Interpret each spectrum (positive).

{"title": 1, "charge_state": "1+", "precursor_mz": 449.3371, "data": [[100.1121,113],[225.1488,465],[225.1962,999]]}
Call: Tentative composition C26H45N2O4+. It comes off at 8.4 min.
Peaks:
100.1121: C6H14N+
225.1488: C13H21O3+
225.1962: C13H25N2O+

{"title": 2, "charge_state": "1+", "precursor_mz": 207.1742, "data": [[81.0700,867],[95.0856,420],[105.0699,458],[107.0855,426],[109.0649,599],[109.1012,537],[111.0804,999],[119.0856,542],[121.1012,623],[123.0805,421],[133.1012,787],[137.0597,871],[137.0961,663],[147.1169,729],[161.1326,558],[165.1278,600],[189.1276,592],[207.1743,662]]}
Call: The ion is C14H23O+. It comes off at 7.7 min.
Peaks:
81.0700: C6H9+
95.0856: C7H11+
105.0699: C8H9+
107.0855: C8H11+
109.0649: C7H9O+
109.1012: C8H13+
111.0804: C7H11O+
119.0856: C9H11+
121.1012: C9H13+
123.0805: C8H11O+
137.0961: C9H13O+
147.1169: C11H15+
161.1326: C12H17+
165.1278: C11H17O+
207.1743: precursor

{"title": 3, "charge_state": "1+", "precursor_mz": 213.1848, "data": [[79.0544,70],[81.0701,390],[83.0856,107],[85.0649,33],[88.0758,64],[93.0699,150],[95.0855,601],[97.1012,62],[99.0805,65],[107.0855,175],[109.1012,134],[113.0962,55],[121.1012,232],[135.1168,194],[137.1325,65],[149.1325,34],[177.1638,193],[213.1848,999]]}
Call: Likely formula C13H24O2 ([M+H]+, ion C13H25O2+). It comes off at 9.4 min.
Peaks:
79.0544: C6H7+
81.0701: C6H9+
83.0856: C6H11+
85.0649: C5H9O+
93.0699: C7H9+
95.0855: C7H11+
97.1012: C7H13+
99.0805: C6H11O+
107.0855: C8H11+
109.1012: C8H13+
113.0962: C7H13O+
135.1168: C10H15+
137.1325: C10H17+
149.1325: C11H17+
177.1638: C13H21+
213.1848: precursor

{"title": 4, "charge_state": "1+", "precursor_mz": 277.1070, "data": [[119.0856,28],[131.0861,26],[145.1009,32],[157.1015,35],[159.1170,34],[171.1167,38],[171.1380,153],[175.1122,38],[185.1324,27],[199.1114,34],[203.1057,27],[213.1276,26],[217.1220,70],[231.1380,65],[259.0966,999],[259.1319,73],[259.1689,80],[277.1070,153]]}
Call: Likely formula C15H16O5 ([M+H]+, ion C15H17O5+). It comes off at 8.5 min.
Peaks:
259.0966: C15H15O4+
277.1070: precursor

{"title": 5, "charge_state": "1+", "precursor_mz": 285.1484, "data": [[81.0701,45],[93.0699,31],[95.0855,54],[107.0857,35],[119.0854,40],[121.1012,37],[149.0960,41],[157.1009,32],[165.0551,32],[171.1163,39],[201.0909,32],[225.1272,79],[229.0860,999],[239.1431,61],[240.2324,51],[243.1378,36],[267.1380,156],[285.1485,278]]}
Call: The ion is C18H21O3+. It comes off at 9.5 min.
Peaks:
81.0701: C6H9+
95.0855: C7H11+
119.0854: C9H11+
149.0960: C10H13O+
225.1272: C16H17O+
229.0860: C14H13O3+
239.1431: C17H19O+
267.1380: C18H19O2+
285.1485: precursor

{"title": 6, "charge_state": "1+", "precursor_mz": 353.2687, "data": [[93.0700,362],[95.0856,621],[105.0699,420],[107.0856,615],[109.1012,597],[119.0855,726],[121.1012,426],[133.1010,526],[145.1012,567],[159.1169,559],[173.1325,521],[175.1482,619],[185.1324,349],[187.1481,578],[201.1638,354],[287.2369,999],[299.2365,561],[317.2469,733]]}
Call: Likely formula C21H36O4 ([M+H]+, ion C21H37O4+). It comes off at 9.8 min.
Peaks:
93.0700: C7H9+
95.0856: C7H11+
105.0699: C8H9+
107.0856: C8H11+
109.1012: C8H13+
119.0855: C9H11+
121.1012: C9H13+
159.1169: C12H15+
173.1325: C13H17+
175.1482: C13H19+
185.1324: C14H17+
187.1481: C14H19+
287.2369: C20H31O+
299.2365: C21H31O+
317.2469: C21H33O2+

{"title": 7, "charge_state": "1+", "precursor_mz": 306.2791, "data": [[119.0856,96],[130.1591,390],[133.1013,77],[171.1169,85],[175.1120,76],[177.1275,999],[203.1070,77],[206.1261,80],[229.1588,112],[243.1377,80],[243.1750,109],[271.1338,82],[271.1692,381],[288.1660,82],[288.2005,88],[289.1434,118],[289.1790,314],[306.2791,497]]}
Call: The ion is C20H36NO+. It comes off at 9.1 min.
Peaks:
119.0856: C9H11+
130.1591: C8H20N+
177.1275: C12H17O+
306.2791: precursor

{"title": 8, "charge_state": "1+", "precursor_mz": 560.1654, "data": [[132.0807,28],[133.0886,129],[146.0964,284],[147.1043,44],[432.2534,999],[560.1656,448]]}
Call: Unknown. It comes off at 8.1 min.

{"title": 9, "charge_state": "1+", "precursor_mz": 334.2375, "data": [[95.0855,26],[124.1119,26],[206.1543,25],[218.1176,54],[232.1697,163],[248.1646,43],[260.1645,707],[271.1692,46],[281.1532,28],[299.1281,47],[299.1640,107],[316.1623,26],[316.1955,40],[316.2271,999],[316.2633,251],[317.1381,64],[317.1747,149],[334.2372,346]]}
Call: The ion is C20H32NO3+. It comes off at 7.8 min.
Peaks:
218.1176: C13H16NO2+
232.1697: C15H22NO+
248.1646: C15H22NO2+
260.1645: C16H22NO2+
271.1692: C18H23O2+
316.2271: C20H30NO2+
334.2372: precursor

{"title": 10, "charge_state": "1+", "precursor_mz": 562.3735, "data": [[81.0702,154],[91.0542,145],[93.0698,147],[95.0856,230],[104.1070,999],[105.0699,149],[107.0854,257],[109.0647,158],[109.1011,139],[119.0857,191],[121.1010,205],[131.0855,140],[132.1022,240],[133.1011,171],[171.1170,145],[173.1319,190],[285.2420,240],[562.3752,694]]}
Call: The ion is C32H52NO7+. It comes off at 9.7 min.
Peaks:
81.0702: C6H9+
91.0542: C7H7+
93.0698: C7H9+
95.0856: C7H11+
104.1070: C5H14NO+
105.0699: C8H9+
107.0854: C8H11+
109.0647: C7H9O+
109.1011: C8H13+
119.0857: C9H11+
121.1010: C9H13+
131.0855: C10H11+
132.1022: C6H14NO2+
171.1170: C13H15+
173.1319: C13H17+
285.2420: C17H33O3+
562.3752: precursor

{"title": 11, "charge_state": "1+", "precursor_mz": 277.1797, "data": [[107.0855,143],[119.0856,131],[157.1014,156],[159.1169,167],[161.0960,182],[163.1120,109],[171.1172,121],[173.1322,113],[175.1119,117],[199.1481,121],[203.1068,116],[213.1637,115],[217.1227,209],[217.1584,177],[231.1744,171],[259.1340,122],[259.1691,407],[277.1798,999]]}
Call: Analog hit: parthenolide | C=C1C(=O)OC2C1CCC(C)=CCCC1(C)OC21 | [M+H]+ | delta +28.0313 | +C2H4. That gives C17H24O3 ([M+H]+). Treat the relationship as a lead only. It comes off at 9.2 min.
Peaks:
107.0855: C8H11+
119.0856: C9H11+
157.1014: C12H13+
159.1169: C12H15+
161.0960: C11H13O+
171.1172: C13H15+
173.1322: C13H17+
175.1119: C12H15O+
199.1481: C15H19+
203.1068: C13H15O2+
213.1637: C16H21+
217.1227: C14H17O2+
217.1584: C15H21O+
231.1744: C16H23O+
259.1691: C17H23O2+
277.1798: precursor

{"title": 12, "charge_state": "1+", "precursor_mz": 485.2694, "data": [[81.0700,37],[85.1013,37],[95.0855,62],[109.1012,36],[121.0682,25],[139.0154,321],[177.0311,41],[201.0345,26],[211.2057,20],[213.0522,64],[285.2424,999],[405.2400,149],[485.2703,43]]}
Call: Unassigned. It comes off at 9.5 min.

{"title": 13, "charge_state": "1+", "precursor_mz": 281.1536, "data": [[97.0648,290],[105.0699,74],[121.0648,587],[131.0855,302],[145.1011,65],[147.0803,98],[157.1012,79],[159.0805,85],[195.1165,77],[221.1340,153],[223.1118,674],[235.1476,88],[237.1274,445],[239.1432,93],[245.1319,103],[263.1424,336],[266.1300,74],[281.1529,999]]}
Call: The ion is C19H21O2+. It comes off at 8.7 min.
Peaks:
97.0648: C6H9O+
105.0699: C8H9+
121.0648: C8H9O+
131.0855: C10H11+
147.0803: C10H11O+
157.1012: C12H13+
159.0805: C11H11O+
195.1165: C15H15+
223.1118: C16H15O+
235.1476: C18H19+
237.1274: C17H17O+
239.1432: C17H19O+
245.1319: C19H17+
263.1424: C19H19O+
266.1300: C18H18O2+•
281.1529: precursor

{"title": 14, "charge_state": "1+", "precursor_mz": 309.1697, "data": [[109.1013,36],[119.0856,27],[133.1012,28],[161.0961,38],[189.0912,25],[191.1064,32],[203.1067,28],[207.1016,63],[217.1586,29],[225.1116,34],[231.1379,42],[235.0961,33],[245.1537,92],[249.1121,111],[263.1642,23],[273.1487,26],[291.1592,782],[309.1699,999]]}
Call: Level 3: related to the [M+H]+ ion of 9a-hydroxy-3,4a,5-trimethyl-5,6,7,8,8a,9-hexahydro-4H-benzo[f][1]benzofuran-2-one, CC1=C2CC3(C)C(C)CCCC3CC2(O)OC1=O, with +C2H2O2 (+58.0055 Da). That gives C17H24O5 ([M+H]+). The formula is firmer than the structure. It comes off at 9.1 min.
Peaks:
109.1013: C8H13+
119.0856: C9H11+
189.0912: C12H13O2+
191.1064: C12H15O2+
203.1067: C13H15O2+
207.1016: C12H15O3+
235.0961: C13H15O4+
245.1537: C16H21O2+
249.1121: C14H17O4+
263.1642: C16H23O3+
273.1487: C17H21O3+
291.1592: C17H23O4+
309.1699: precursor

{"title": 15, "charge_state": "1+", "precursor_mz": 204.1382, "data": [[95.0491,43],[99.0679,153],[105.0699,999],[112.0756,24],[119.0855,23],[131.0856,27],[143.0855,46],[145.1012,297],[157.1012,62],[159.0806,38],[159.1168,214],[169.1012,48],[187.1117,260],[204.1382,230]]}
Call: The ion is C13H18NO+. It comes off at 7.9 min.
Peaks:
95.0491: C6H7O+
105.0699: C8H9+
143.0855: C11H11+
157.1012: C12H13+
159.1168: C12H15+
169.1012: C13H13+
187.1117: C13H15O+
204.1382: precursor

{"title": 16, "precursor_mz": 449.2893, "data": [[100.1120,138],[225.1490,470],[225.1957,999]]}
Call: No confident match or formula. It comes off at 8.4 min.

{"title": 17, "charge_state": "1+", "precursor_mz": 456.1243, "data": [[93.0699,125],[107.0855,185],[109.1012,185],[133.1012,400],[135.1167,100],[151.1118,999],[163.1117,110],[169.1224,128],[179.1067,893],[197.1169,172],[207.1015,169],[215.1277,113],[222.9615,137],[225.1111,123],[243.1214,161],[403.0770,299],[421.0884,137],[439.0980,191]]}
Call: Formula C18H21N3O11 ([M+H]+), rings plus double bonds: 10. No structure assigned. It comes off at 8.9 min.
Peaks:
93.0699: C7H9+
107.0855: C8H11+
109.1012: C8H13+
135.1167: C10H15+
151.1118: C10H15O+
163.1117: C11H15O+
169.1224: C10H17O2+
179.1067: C11H15O2+
197.1169: C11H17O3+
207.1015: C12H15O3+
225.1111: C10H15N3O3+•
243.1214: C10H17N3O4+•
403.0770: C18H15N2O9+
421.0884: C18H17N2O10+
439.0980: C18H19N2O11+

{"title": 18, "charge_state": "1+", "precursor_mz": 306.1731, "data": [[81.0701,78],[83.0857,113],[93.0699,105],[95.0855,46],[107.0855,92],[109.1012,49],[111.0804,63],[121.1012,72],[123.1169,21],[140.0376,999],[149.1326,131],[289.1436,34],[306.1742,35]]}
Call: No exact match. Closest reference: FA 11:1 amide of taurine ([M+H]+ 292.1577), shifted by +14.0157 (+CH2). So [M+H]+ of C14H27NO4S. Likely change: one more CH2 (methylated form or homolog). The scaffold is a hypothesis. It comes off at 8.0 min.
Peaks:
81.0701: C6H9+
83.0857: C6H11+
93.0699: C7H9+
95.0855: C7H11+
107.0855: C8H11+
109.1012: C8H13+
111.0804: C7H11O+
121.1012: C9H13+
123.1169: C9H15+
140.0376: C3H10NO3S+
149.1326: C11H17+
306.1742: precursor

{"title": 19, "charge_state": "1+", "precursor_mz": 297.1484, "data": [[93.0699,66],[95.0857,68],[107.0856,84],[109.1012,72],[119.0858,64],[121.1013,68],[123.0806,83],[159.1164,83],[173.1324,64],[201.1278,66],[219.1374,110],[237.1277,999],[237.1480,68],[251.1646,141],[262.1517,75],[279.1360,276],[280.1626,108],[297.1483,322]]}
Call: The ion is C19H21O3+. It comes off at 7.9 min.
Peaks:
93.0699: C7H9+
95.0857: C7H11+
107.0856: C8H11+
109.1012: C8H13+
119.0858: C9H11+
121.1013: C9H13+
123.0806: C8H11O+
159.1164: C12H15+
173.1324: C13H17+
201.1278: C14H17O+
237.1277: C17H17O+
297.1483: precursor

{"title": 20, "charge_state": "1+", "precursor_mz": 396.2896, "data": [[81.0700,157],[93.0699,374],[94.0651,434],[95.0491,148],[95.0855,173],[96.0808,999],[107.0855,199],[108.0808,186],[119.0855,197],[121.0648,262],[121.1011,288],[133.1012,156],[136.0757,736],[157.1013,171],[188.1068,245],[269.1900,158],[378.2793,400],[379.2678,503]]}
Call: The ion is C26H38NO2+. It comes off at 9.3 min.
Peaks:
81.0700: C6H9+
93.0699: C7H9+
94.0651: C6H8N+
95.0491: C6H7O+
95.0855: C7H11+
96.0808: C6H10N+
107.0855: C8H11+
108.0808: C7H10N+
119.0855: C9H11+
121.0648: C8H9O+
121.1011: C9H13+
136.0757: C8H10NO+
157.1013: C12H13+
188.1068: C12H14NO+
269.1900: C19H25O+
378.2793: C26H36NO+

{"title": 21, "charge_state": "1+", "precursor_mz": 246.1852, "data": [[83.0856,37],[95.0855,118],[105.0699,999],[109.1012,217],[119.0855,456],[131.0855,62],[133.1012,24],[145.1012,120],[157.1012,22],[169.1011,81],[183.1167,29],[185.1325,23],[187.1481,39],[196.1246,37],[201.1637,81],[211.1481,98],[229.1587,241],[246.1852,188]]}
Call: The ion is C16H24NO+. It comes off at 9.6 min.
Peaks:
95.0855: C7H11+
105.0699: C8H9+
109.1012: C8H13+
119.0855: C9H11+
131.0855: C10H11+
169.1011: C13H13+
201.1637: C15H21+
211.1481: C16H19+
229.1587: C16H21O+
246.1852: precursor

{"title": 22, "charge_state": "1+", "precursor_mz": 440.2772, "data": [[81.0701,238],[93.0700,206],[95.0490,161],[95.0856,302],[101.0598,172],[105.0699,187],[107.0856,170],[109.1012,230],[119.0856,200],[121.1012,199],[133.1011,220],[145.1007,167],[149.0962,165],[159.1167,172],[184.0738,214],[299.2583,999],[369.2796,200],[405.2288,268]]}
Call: Tentative composition C20H43NO7P+. May be an in-source fragment. It comes off at 9.7 min.
Peaks:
81.0701: C6H9+
93.0700: C7H9+
95.0490: C6H7O+
95.0856: C7H11+
101.0598: C5H9O2+
105.0699: C8H9+
107.0856: C8H11+
109.1012: C8H13+
119.0856: C9H11+
121.1012: C9H13+
149.0962: C10H13O+
159.1167: C12H15+
184.0738: C5H15NO4P+
299.2583: C18H35O3+

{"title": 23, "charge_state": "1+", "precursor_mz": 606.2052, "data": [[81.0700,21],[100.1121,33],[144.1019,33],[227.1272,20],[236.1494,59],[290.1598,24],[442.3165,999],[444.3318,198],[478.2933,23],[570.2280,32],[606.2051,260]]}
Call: Not annotated. It comes off at 9.7 min.

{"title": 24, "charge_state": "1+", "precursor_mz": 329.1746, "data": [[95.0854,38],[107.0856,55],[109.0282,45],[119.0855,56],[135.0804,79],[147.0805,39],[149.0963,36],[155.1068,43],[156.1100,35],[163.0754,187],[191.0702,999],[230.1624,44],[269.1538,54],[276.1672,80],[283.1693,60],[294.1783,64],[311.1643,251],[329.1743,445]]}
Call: The ion is C20H25O4+. It comes off at 9.0 min.
Peaks:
107.0856: C8H11+
109.0282: C6H5O2+
119.0855: C9H11+
135.0804: C9H11O+
155.1068: C9H15O2+
163.0754: C10H11O2+
191.0702: C11H11O3+
269.1538: C18H21O2+
283.1693: C19H23O2+
311.1643: C20H23O3+
329.1743: precursor

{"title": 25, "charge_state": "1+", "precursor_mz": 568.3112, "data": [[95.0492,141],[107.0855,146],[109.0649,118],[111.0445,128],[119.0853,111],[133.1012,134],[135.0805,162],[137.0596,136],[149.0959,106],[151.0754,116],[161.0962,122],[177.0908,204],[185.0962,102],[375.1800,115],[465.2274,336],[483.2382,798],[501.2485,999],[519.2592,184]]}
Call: Likely formula C29H42O10 ([M+NH4]+, ion C29H46NO10+). It comes off at 8.6 min.
Peaks:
95.0492: C6H7O+
107.0855: C8H11+
109.0649: C7H9O+
111.0445: C6H7O2+
119.0853: C9H11+
135.0805: C9H11O+
137.0596: C8H9O2+
149.0959: C10H13O+
151.0754: C9H11O2+
161.0962: C11H13O+
177.0908: C11H13O2+
185.0962: C13H13O+
375.1800: C21H27O6+
465.2274: C28H33O6+
483.2382: C28H35O7+
501.2485: C28H37O8+
519.2592: C28H39O9+

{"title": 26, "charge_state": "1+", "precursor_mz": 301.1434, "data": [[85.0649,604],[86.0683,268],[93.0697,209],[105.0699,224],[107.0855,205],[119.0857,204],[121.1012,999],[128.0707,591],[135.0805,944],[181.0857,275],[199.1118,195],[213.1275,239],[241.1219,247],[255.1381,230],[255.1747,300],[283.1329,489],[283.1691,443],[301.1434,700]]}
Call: The ion is C18H21O4+. It comes off at 8.9 min.
Peaks:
85.0649: C5H9O+
93.0697: C7H9+
105.0699: C8H9+
107.0855: C8H11+
119.0857: C9H11+
121.1012: C9H13+
135.0805: C9H11O+
181.0857: C10H13O3+
199.1118: C14H15O+
213.1275: C15H17O+
241.1219: C16H17O2+
255.1381: C17H19O2+
283.1329: C18H19O3+
301.1434: precursor

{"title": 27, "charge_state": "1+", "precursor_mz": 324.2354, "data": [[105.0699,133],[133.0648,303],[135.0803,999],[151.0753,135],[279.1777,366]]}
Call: Tentative composition C19H34NOS+. It comes off at 8.6 min.
Peaks:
105.0699: C8H9+
133.0648: C9H9O+
135.0803: C9H11O+
279.1777: C17H27OS+

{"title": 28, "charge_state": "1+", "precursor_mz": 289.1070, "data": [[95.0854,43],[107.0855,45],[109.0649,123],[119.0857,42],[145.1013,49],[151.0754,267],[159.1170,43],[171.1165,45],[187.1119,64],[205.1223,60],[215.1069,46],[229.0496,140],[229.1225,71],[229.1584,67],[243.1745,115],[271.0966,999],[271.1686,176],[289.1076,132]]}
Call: The ion is C16H17O5+. It comes off at 9.2 min.
Peaks:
95.0854: C7H11+
107.0855: C8H11+
109.0649: C7H9O+
119.0857: C9H11+
151.0754: C9H11O2+
159.1170: C12H15+
171.1165: C13H15+
187.1119: C13H15O+
205.1223: C13H17O2+
215.1069: C14H15O2+
229.0496: C13H9O4+
271.0966: C16H15O4+
289.1076: precursor

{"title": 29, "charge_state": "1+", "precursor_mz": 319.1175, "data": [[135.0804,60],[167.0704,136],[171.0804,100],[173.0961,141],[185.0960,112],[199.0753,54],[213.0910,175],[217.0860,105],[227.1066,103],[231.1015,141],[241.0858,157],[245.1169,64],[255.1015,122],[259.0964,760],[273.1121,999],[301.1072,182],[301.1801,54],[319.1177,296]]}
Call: Likely formula C17H18O6 ([M+H]+, ion C17H19O6+). It comes off at 7.9 min.
Peaks:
135.0804: C9H11O+
167.0704: C9H11O3+
171.0804: C12H11O+
173.0961: C12H13O+
185.0960: C13H13O+
199.0753: C13H11O2+
213.0910: C14H13O2+
217.0860: C13H13O3+
227.1066: C15H15O2+
231.1015: C14H15O3+
241.0858: C15H13O3+
245.1169: C15H17O3+
255.1015: C16H15O3+
259.0964: C15H15O4+
273.1121: C16H17O4+
301.1072: C17H17O5+
319.1177: precursor

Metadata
Source given for the study: Ocean Environmental Samples
Instrument: Q Exactive
Method: Q Exactive LC-MS
Project: 220420 PlumesBlooms EnvMetabOrbi
Tags: Ocean
MassIVE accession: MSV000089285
